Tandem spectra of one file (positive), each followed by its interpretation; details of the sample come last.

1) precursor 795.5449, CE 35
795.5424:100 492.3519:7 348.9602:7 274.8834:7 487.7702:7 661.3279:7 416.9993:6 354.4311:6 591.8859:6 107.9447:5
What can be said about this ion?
Unknown. Retention time: 259 s.

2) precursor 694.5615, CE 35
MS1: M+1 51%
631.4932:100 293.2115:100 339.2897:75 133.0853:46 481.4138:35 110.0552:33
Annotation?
No confident match or formula. Retention time: 267 s.

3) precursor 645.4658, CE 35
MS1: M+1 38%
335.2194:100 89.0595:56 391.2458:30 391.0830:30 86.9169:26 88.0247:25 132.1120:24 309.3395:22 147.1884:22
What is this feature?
Not annotated. Retention time: 267 s.

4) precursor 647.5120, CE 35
184.0730:100[C5H15NO4P+] 89.0594:10 86.0962:8[C5H12N+] 335.2183:7 258.0026:6 133.0853:6 510.3297:6 308.2708:5 180.0729:5 81.8968:5
Which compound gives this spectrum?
[M+H]+ of SM 30:1;O2, C35H71N2O6P (rule-based lipid annotation). Sum composition; the individual chains are not resolved. Retention time: 257 s.

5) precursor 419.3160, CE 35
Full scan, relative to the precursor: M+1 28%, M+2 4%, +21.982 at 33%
149.0230:100[C8H5O3+] 71.0853:65[C5H11+] 85.1009:42[C6H13+] 167.0336:4[C8H7O4+]
Which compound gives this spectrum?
Composition C26H43O4+; not identified further. Likely class: Benzene and substituted derivatives. Retention time: 264 s.

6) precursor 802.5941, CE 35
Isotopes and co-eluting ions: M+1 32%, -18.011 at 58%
184.0731:100[C5H15NO4P+] 784.5871:24 802.5917:11[precursor] 124.9995:4[C2H6O4P+]
Which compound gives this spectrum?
Lipid PC 36:2;O (C44H84NO9P, [M+H]+); chains and positions are not fixed. Retention time: 257 s.

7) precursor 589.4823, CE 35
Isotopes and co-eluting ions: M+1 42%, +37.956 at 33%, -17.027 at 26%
589.4824:100[precursor] 311.2583:28[C19H35O3+] 261.2213:24[C18H29O+] 335.2585:20[C21H35O3+] 93.0699:20[C7H9+] 95.0854:18[C7H11+] 571.4694:16[C37H63O4+ loss of H2O] 240.1301:15 79.0540:15[C6H7+] 447.9405:14
What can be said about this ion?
Composition C37H65O5+; not identified further. Likely class: Glycerolipids. Retention time: 261 s.

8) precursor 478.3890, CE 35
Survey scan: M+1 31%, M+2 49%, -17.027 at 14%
149.0231:100[C8H5O3+] 71.0854:83[C5H11+] 85.1010:69[C6H13+] 79.8916:44
Which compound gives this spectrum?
Composition C29H52NO4+; not identified further. Retention time: 269 s.
Structure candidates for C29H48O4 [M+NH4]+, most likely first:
  1-O-decyl 2-O-undecyl benzene-1,2-dicarboxylate, CCCCCCCCCCCOC(=O)c1ccccc1C(=O)OCCCCCCCCCC: 0.22
  2-(3,18-dimethylnonadecan-4-yloxycarbonyl)benzoic acid, CCC(C)C(CCCCCCCCCCCCCC(C)C)OC(=O)c1ccccc1C(=O)O: 0.08
  2-(19-methylicosan-5-yloxycarbonyl)benzoic acid, CCCCC(CCCCCCCCCCCCCC(C)C)OC(=O)c1ccccc1C(=O)O: 0.07
  CC(C)CCCCCCCCCCOC(=O)c1ccccc1C(=O)OCCCCCC(C)C: 0.06
  2-(3-methylicosan-4-yloxycarbonyl)benzoic acid, CCCCCCCCCCCCCCCCC(OC(=O)c1ccccc1C(=O)O)C(C)CC: 0.06
  something else: 0.51

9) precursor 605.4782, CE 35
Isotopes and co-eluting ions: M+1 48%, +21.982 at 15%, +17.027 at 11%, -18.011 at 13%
587.4666:100[C37H63O5+ loss of H2O] 605.4752:52[precursor] 293.2108:39[C18H29O3+] 351.2531:35[C21H35O4+] 311.2578:30[C19H35O3+] 277.2160:26[C18H29O2+] 293.0237:11 99.0804:11[C6H11O+] 439.0576:11 328.1060:11
What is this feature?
Ion formula probably C37H65O6+. Retention time: 268 s.

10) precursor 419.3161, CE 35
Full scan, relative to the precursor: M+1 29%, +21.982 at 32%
149.0231:100[C8H5O3+] 71.0853:71[C5H11+] 85.1010:39[C6H13+]
Best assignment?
Composition C26H43O4+; not identified further. Likely class: Benzene and substituted derivatives. Retention time: 261 s.

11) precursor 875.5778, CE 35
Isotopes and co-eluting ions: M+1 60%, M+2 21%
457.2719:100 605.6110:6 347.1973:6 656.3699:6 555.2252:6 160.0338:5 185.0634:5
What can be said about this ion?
Not annotated. Retention time: 260 s.

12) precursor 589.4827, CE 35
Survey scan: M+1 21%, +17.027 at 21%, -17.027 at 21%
589.4824:100[precursor] 571.4714:40[C37H63O4+ loss of H2O] 311.2577:31[C19H35O3+] 81.0697:19[C6H9+] 95.0853:17[C7H11+] 261.2213:17[C18H29O+] 335.2574:15[C21H35O3+] 121.1012:14[C9H13+] 243.2107:12[C18H27+] 93.0696:11[C7H9+]
Identity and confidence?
Composition C37H65O5+; not identified further. Likely class: Glycerolipids. Retention time: 265 s.

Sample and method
Species: Homo sapiens
Instrument: Obitrap ID-X Tribrid
Study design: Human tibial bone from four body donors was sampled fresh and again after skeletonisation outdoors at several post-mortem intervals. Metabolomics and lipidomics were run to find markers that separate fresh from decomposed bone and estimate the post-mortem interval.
Run details: decomposition stage: Fresh; clinical group: deceased body donor; method: reversed-phase C18, positive ESI, lipidomics; time: 2-10 days (fresh, pre-placement); material: tibial bone
Data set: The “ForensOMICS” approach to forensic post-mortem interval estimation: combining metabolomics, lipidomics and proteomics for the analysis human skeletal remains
